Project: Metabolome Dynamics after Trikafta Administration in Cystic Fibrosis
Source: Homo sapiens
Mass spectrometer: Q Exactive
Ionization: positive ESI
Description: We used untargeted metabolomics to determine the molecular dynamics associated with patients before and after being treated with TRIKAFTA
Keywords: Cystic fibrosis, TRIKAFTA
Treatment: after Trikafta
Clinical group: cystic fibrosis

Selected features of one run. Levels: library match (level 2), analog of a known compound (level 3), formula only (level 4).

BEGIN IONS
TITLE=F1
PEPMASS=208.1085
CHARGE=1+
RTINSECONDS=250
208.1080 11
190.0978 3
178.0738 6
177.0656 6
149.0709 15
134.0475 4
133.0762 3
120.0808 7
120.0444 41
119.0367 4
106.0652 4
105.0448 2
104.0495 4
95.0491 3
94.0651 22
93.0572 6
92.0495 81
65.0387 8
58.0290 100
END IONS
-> The ion is C10H14N3O2+. Confidence 0.96.
Annotated peaks: m/z 58.0290 C2H4NO+; m/z 65.0387 C5H5+; m/z 92.0495 C6H6N+; m/z 94.0651 C6H8N+; m/z 104.0495 C7H6N+; m/z 120.0444 C7H6NO+; m/z 120.0808 C8H10N+; m/z 149.0709 C8H9N2O+; m/z 177.0656 C9H9N2O2+; m/z 208.1080 precursor

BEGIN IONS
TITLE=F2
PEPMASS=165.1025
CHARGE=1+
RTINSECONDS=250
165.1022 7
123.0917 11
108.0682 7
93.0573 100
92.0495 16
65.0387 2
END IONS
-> The ion is C9H13N2O+. Likely class: Benzene and substituted derivatives. Confidence 1.00.
Annotated peaks: m/z 92.0495 C6H6N+; m/z 93.0573 C6H7N+•; m/z 123.0917 C7H11N2+; m/z 165.1022 precursor

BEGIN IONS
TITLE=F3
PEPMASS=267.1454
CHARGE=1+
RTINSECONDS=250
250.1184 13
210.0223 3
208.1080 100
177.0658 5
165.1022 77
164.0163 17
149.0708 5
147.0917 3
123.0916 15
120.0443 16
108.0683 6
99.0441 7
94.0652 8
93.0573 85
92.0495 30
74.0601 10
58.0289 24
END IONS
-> Tentative composition C12H19N4O3+. Confidence 0.89.
Annotated peaks: m/z 58.0289 C2H4NO+; m/z 74.0601 C3H8NO+; m/z 92.0495 C6H6N+; m/z 93.0573 C6H7N+•; m/z 94.0652 C6H8N+; m/z 99.0441 C5H7O2+; m/z 120.0443 C7H6NO+; m/z 123.0916 C7H11N2+; m/z 149.0708 C8H9N2O+; m/z 165.1022 C9H13N2O+; m/z 177.0658 C9H9N2O2+; m/z 208.1080 C10H14N3O2+; m/z 250.1184 C12H16N3O3+
Ranked candidates for C12H15N3O3 [M+NH4]+: 2-(N-[acetyl(methyl)amino]anilino)-N-methyl-2-oxoacetamide, CNC(=O)C(=O)N(c1ccccc1)N(C)C(C)=O (10%); other (90%)

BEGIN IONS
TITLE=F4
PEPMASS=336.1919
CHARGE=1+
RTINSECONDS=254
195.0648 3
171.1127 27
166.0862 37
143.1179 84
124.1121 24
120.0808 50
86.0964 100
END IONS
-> C17H26N3O4+; most likely C17H25N3O4 as [M+H]+. No structure assigned. Confidence 0.98.
Annotated peaks: m/z 86.0964 C5H12N+; m/z 120.0808 C8H10N+; m/z 124.1121 C8H14N+; m/z 143.1179 C7H15N2O+; m/z 166.0862 C9H12NO2+; m/z 171.1127 C8H15N2O2+
Ranked candidates for C17H25N3O4 [M+H]+: Gly-Leu-Phe, CC(C)CC(NC(=O)CN)C(=O)NC(Cc1ccccc1)C(=O)O (20%); Leu-Gly-Phe, CC(C)CC(N)C(=O)NCC(=O)NC(Cc1ccccc1)C(=O)O (5%); Val-Ala-Phe, CC(NC(=O)C(N)C(C)C)C(=O)NC(Cc1ccccc1)C(=O)O (4%); other (71%)

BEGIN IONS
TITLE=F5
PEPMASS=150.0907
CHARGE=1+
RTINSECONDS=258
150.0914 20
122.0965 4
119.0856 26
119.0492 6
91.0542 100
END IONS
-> The ion is C9H12NO+. Likely class: Benzene and substituted derivatives. Confidence 1.00.
Annotated peaks: m/z 91.0542 C7H7+; m/z 119.0492 C8H7O+; m/z 150.0914 precursor

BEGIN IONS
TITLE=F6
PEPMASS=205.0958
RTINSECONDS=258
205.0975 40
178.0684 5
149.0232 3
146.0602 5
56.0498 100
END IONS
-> No annotation.

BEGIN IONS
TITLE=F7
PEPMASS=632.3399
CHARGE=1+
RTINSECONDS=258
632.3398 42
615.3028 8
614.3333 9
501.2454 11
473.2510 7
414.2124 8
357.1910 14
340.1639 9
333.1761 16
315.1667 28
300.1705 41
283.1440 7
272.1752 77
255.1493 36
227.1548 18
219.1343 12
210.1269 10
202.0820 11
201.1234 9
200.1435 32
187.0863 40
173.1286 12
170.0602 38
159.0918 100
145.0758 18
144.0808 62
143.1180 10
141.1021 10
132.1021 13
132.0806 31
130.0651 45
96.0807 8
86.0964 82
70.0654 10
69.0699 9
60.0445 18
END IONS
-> C30H46N7O8+; most likely C30H45N7O8 as [M+H]+. No structure assigned. Confidence 0.99.
Annotated peaks: m/z 60.0445 C2H6NO+; m/z 69.0699 C5H9+; m/z 70.0654 C4H8N+; m/z 86.0964 C5H12N+; m/z 96.0807 C6H10N+; m/z 130.0651 C9H8N+; m/z 132.0806 C9H10N+; m/z 132.1021 C6H14NO2+; m/z 141.1021 C7H13N2O+; m/z 143.1180 C7H15N2O+; m/z 144.0808 C10H10N+; m/z 145.0758 C9H9N2+; m/z 159.0918 C10H11N2+; m/z 170.0602 C11H8NO+; m/z 173.1286 C8H17N2O2+; m/z 187.0863 C11H11N2O+; m/z 200.1435 C14H18N+; m/z 201.1234 C9H17N2O3+; m/z 202.0820 C7H12N3O4+; m/z 210.1269 C15H16N+; m/z 227.1548 C15H19N2+; m/z 255.1493 C16H19N2O+; m/z 272.1752 C16H22N3O+; m/z 283.1440 C17H19N2O2+; m/z 300.1705 C17H22N3O2+; m/z 315.1667 C13H23N4O5+; m/z 333.1761 C13H25N4O6+; m/z 473.2510 C23H33N6O5+; m/z 501.2454 C24H33N6O6+; m/z 632.3398 precursor

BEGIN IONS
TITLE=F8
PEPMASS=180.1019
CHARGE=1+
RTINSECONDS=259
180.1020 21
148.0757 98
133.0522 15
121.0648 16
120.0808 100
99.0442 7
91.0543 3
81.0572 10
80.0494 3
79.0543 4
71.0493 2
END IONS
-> The ion is C10H14NO2+. Confidence 0.97.
Annotated peaks: m/z 99.0442 C5H7O2+; m/z 120.0808 C8H10N+; m/z 121.0648 C8H9O+; m/z 133.0522 C8H7NO+•; m/z 148.0757 C9H10NO+; m/z 180.1020 precursor

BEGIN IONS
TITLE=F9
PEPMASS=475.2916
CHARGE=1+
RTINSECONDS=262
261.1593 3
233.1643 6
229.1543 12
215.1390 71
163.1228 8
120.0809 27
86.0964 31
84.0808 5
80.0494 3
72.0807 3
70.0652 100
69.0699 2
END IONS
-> The ion is C25H39N4O5+. Likely class: Polypeptides. Confidence 0.98.
Annotated peaks: m/z 70.0652 C4H8N+; m/z 84.0808 C5H10N+; m/z 86.0964 C5H12N+; m/z 120.0809 C8H10N+; m/z 163.1228 C10H15N2+; m/z 215.1390 C10H19N2O3+; m/z 229.1543 C11H21N2O3+; m/z 233.1643 C14H21N2O+

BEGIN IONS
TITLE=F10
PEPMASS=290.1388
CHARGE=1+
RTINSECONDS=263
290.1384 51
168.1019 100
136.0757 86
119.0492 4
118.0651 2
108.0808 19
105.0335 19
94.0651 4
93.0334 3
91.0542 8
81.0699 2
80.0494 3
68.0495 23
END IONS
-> Putatively Norcocaine (C16H19NO4, [M+H]+): COC(=O)C1C2CCC(CC1OC(=O)c1ccccc1)N2.
Annotated peaks: m/z 68.0495 C4H6N+; m/z 80.0494 C5H6N+; m/z 91.0542 C7H7+; m/z 94.0651 C6H8N+; m/z 105.0335 C7H5O+ benzoyl; m/z 108.0808 C7H10N+; m/z 119.0492 C8H7O+; m/z 136.0757 C8H10NO+; m/z 168.1019 C9H14NO2+ (*C1CC2CCC(N2)C1C(=O)OC); m/z 290.1384 precursor

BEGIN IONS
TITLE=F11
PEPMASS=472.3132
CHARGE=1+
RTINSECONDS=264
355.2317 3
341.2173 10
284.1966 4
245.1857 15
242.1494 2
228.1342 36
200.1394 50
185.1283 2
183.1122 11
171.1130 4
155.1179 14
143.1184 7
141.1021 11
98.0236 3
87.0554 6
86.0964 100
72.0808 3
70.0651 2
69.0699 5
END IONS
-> C22H42N5O6+; most likely C22H41N5O6 as [M+H]+. No structure assigned. Confidence 0.98.
Annotated peaks: m/z 69.0699 C5H9+; m/z 86.0964 C5H12N+; m/z 87.0554 C3H7N2O+; m/z 141.1021 C7H13N2O+; m/z 143.1184 C7H15N2O+; m/z 155.1179 C8H15N2O+; m/z 183.1122 C9H15N2O2+; m/z 200.1394 C9H18N3O2+; m/z 228.1342 C10H18N3O3+; m/z 245.1857 C12H25N2O3+; m/z 341.2173 C16H29N4O4+

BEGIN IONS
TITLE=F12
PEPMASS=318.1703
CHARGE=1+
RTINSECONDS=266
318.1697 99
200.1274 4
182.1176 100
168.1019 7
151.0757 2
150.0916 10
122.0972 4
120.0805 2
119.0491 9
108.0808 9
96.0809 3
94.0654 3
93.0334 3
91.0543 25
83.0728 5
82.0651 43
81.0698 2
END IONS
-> The ion is C18H24NO4+. Likely class: Tropane alkaloids. Confidence 1.00.
Annotated peaks: m/z 82.0651 C5H8N+; m/z 91.0543 C7H7+; m/z 108.0808 C7H10N+; m/z 119.0491 C8H7O+; m/z 122.0972 C8H12N+; m/z 150.0916 C9H12NO+; m/z 168.1019 C9H14NO2+; m/z 182.1176 C10H16NO2+; m/z 200.1274 C10H18NO3+; m/z 318.1697 precursor

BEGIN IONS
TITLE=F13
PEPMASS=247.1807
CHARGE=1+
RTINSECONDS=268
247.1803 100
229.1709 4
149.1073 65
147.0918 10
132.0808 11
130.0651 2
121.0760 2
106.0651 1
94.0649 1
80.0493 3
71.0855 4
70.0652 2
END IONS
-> C15H23N2O+; most likely C15H22N2O as [M+H]+. No structure assigned. Likely class: Pyridines and derivatives. Confidence 0.95.
Annotated peaks: m/z 71.0855 C5H11+; m/z 80.0493 C5H6N+; m/z 132.0808 C9H10N+; m/z 147.0918 C9H11N2+; m/z 149.1073 C9H13N2+; m/z 229.1709 C15H21N2+; m/z 247.1803 precursor
Ranked candidates for C15H22N2O [M+H]+: CCCCCC(=O)N1CCCC1c1cccnc1 (44%); CC(C)CCC(=O)N1CCCC1c1cccnc1 (in silico) (5%); other (51%)

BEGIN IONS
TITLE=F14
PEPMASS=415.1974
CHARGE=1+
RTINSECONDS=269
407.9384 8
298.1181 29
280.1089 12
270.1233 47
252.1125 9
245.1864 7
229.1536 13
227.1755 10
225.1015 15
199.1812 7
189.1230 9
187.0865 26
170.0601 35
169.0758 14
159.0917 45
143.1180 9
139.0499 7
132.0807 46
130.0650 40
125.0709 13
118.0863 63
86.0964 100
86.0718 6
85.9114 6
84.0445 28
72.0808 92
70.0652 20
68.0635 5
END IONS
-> C21H27N4O5+; most likely C21H26N4O5 as [M+H]+. No structure assigned. Likely class: Carboxylic acids and derivatives. Confidence 0.95.
Annotated peaks: m/z 70.0652 C4H8N+; m/z 72.0808 C4H10N+; m/z 84.0445 C4H6NO+; m/z 86.0718 C3H8N3+; m/z 86.0964 C5H12N+; m/z 118.0863 C5H12NO2+; m/z 125.0709 C6H9N2O+; m/z 130.0650 C9H8N+; m/z 132.0807 C9H10N+; m/z 139.0499 C6H7N2O2+; m/z 143.1180 C7H15N2O+; m/z 159.0917 C10H11N2+; m/z 169.0758 C11H9N2+; m/z 170.0601 C11H8NO+; m/z 187.0865 C11H11N2O+; m/z 189.1230 C8H17N2O3+; m/z 225.1015 C14H13N2O+; m/z 252.1125 C15H14N3O+; m/z 270.1233 C15H16N3O2+; m/z 280.1089 C16H14N3O2+; m/z 298.1181 C16H16N3O3+
Ranked candidates for C21H26N4O5 [M+H]+: CC(C)C(NC(=O)C(Cc1c[nH]c2ccccc12)NC(=O)C1CCC(=O)N1)C(=O)O (in silico) (17%); other (83%)

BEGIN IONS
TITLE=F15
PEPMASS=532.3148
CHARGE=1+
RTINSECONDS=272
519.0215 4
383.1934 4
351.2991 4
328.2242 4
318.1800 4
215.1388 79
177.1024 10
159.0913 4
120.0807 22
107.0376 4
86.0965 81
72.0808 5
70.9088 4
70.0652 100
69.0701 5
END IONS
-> C27H42N5O6+; most likely C27H41N5O6 as [M+H]+. No structure assigned. Likely class: Polypeptides. Confidence 0.94.
Annotated peaks: m/z 69.0701 C5H9+; m/z 70.0652 C4H8N+; m/z 72.0808 C4H10N+; m/z 86.0965 C5H12N+; m/z 120.0807 C8H10N+; m/z 159.0913 C10H11N2+; m/z 177.1024 C10H13N2O+; m/z 215.1388 C10H19N2O3+; m/z 383.1934 C17H27N4O6+
Ranked candidates for C27H41N5O6 [M+H]+: CCC(C)C(NC(=O)CN)C(=O)NC(Cc1ccccc1)C(=O)N1CCCC1C(=O)NC(C(=O)O)C(C)C (in silico) (18%); other (82%)

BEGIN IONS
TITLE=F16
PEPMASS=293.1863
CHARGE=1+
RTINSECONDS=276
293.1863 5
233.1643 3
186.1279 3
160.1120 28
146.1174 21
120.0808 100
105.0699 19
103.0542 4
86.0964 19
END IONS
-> C16H25N2O3+; most likely C16H24N2O3 as [M+H]+. No structure assigned. Likely class: Carboxylic acids and derivatives. Confidence 0.96.
Annotated peaks: m/z 86.0964 C5H12N+; m/z 103.0542 C8H7+; m/z 105.0699 C8H9+; m/z 120.0808 C8H10N+; m/z 146.1174 C7H16NO2+; m/z 160.1120 C11H14N+; m/z 293.1863 precursor
Ranked candidates for C16H24N2O3 [M+H]+: COC(=O)C(CC(C)C)NC(=O)C(N)Cc1ccccc1 (46%); COC(=O)C(Cc1ccccc1)NC(=O)C(N)CC(C)C (7%); CCC(C)C(NC(=O)C(N)Cc1ccccc1)C(=O)OC (in silico) (3%); other (44%)

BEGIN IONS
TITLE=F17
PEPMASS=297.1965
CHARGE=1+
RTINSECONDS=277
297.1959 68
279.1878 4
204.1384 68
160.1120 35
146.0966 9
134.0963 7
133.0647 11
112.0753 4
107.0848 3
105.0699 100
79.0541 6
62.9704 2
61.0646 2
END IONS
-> C19H25N2O+; most likely C19H24N2O as [M+H]+. No structure assigned. Confidence 0.95.
Annotated peaks: m/z 79.0541 C6H7+; m/z 105.0699 C8H9+; m/z 133.0647 C9H9O+; m/z 134.0963 C9H12N+; m/z 146.0966 C10H12N+; m/z 160.1120 C11H14N+; m/z 204.1384 C13H18NO+; m/z 297.1959 precursor
Ranked candidates for C19H24N2O [M+H]+: 4-anilino-1-(2-phenylethyl)piperidin-3-ol, OC1CN(CCc2ccccc2)CCC1Nc1ccccc1 (in silico) (15%); other (85%)

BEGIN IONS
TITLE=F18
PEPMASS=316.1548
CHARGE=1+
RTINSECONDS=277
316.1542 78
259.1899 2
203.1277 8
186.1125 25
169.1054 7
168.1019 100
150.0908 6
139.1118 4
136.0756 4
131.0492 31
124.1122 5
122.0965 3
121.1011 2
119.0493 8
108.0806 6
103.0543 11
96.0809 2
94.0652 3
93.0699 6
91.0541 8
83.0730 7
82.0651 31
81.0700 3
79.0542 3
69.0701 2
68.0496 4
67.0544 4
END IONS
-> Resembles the [M+H]+ spectrum of Benzoylecgonine (CN1C2CCC1C(C(=O)O)C(OC(=O)c1ccccc1)C2, m/z 290.1387); the precursor differs by +C2H2. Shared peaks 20, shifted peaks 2. Formula C18H21NO4, [M+H]+. Suggests C2H2 more (two carbons and a double bond). Treat the relationship as a lead only.
Annotated peaks: m/z 67.0544 C5H7+; m/z 68.0496 C4H6N+; m/z 79.0542 C6H7+; m/z 81.0700 C6H9+; m/z 82.0651 C5H8N+; m/z 91.0541 C7H7+; m/z 93.0699 C7H9+; m/z 94.0652 C6H8N+; m/z 96.0809 C6H10N+; m/z 103.0543 C8H7+; m/z 108.0806 C7H10N+; m/z 119.0493 C8H7O+; m/z 122.0965 C8H12N+; m/z 124.1122 C8H14N+; m/z 131.0492 C9H7O+; m/z 150.0908 C9H12NO+; m/z 168.1019 C9H14NO2+; m/z 316.1542 precursor
